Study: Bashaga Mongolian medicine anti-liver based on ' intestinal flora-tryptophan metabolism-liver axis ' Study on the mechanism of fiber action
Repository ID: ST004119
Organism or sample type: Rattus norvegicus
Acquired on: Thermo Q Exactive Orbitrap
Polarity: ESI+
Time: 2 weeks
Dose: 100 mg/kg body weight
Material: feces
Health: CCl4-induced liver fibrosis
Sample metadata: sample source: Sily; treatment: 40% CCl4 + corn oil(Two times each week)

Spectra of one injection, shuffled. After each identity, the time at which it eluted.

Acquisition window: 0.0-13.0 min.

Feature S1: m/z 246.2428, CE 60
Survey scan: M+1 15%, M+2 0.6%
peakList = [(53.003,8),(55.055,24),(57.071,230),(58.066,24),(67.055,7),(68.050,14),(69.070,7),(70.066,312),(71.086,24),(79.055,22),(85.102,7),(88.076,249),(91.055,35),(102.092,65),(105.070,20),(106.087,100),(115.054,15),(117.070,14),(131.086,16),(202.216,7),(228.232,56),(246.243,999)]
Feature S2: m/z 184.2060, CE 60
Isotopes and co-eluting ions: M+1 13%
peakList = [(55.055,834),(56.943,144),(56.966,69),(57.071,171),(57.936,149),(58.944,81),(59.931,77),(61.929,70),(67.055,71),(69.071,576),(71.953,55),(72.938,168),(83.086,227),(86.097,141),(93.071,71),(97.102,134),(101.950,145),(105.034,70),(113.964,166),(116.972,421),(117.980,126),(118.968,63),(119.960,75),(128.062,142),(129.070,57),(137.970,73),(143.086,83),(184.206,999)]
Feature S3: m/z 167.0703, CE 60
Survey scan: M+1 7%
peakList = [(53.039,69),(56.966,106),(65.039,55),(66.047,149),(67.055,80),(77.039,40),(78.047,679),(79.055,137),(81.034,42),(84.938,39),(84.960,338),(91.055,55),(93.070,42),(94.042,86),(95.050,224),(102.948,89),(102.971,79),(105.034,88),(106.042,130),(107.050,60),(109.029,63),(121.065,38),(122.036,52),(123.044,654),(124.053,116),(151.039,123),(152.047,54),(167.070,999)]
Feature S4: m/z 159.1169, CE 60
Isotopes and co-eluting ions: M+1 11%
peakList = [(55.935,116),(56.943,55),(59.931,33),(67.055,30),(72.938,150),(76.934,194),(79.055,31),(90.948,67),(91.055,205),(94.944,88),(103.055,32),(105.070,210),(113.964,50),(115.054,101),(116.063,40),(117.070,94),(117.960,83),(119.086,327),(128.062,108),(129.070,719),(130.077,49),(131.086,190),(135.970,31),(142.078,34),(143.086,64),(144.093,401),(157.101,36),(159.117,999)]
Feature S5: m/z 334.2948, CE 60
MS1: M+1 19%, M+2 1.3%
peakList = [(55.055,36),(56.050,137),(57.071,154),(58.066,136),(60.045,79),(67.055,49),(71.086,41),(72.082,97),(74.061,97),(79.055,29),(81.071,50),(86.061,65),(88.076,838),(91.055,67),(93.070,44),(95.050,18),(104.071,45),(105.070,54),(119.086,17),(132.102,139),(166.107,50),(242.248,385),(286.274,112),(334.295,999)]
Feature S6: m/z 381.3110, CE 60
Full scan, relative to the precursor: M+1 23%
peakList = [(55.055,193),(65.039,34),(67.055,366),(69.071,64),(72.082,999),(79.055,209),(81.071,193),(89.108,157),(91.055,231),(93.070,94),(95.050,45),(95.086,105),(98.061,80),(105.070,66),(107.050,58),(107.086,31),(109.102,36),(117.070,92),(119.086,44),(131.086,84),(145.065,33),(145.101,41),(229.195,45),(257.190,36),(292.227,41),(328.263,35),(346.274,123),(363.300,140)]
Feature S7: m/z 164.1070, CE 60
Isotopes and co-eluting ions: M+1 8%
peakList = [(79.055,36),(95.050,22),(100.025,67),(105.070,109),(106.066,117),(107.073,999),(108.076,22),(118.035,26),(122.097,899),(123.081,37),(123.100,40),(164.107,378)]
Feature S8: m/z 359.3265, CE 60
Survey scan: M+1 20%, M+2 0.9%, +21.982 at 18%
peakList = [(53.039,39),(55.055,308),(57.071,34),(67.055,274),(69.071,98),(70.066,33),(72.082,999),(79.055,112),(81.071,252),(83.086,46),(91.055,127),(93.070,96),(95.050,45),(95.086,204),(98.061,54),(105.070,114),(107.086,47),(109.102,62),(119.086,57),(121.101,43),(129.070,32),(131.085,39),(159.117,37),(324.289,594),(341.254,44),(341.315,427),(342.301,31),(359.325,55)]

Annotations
S1 (246.2428): The ion is C14H32NO2+. Retention time: 4.0 min.
S2 (184.2060): The ion is C12H26N+. Retention time: 4.2 min.
S3 (167.0703): The ion is C9H11O3+. Retention time: 3.9 min.
S4 (159.1169): The ion is C12H15+. Retention time: 3.7 min.
S5 (334.2948): The ion is C18H40NO4+. Likely class: Organonitrogen compounds. Retention time: 4.7 min.
S6 (381.3110): C22H41N2O3+; most likely C22H40N2O3 as [M+H]+. No structure assigned. Retention time: 3.8 min.
S7 (164.1070): C10H14NO+; most likely C10H13NO as [M+H]+. No structure assigned. Likely class: Benzene and substituted derivatives. Retention time: 4.4 min.
Structure candidates for C10H13NO [M+H]+, most likely first: N-(2,4-Dimethylphenyl)acetamide, CC(=O)Nc1ccc(C)cc1C: 5%; N-(5-methyl-3-methylidenecyclohexa-1,5-dien-1-yl)acetamide, C=C1C=C(NC(C)=O)C=C(C)C1: 5%; N-(3,4-dimethylphenyl)acetamide, CC(=O)Nc1ccc(C)c(C)c1: 3%; other: 87%
S8 (359.3265): C20H43N2O3+; most likely C20H42N2O3 as [M+H]+. No structure assigned. Retention time: 4.2 min.
Structure candidates for C20H42N2O3 [M+H]+, most likely first: NCCCCNC(=O)CCCCCCCCC(O)CCCCCCO (in silico): 9%; NCCCCNC(=O)CCCCCCCC(O)CCCCCCCO (in silico): 7%; other: 84%
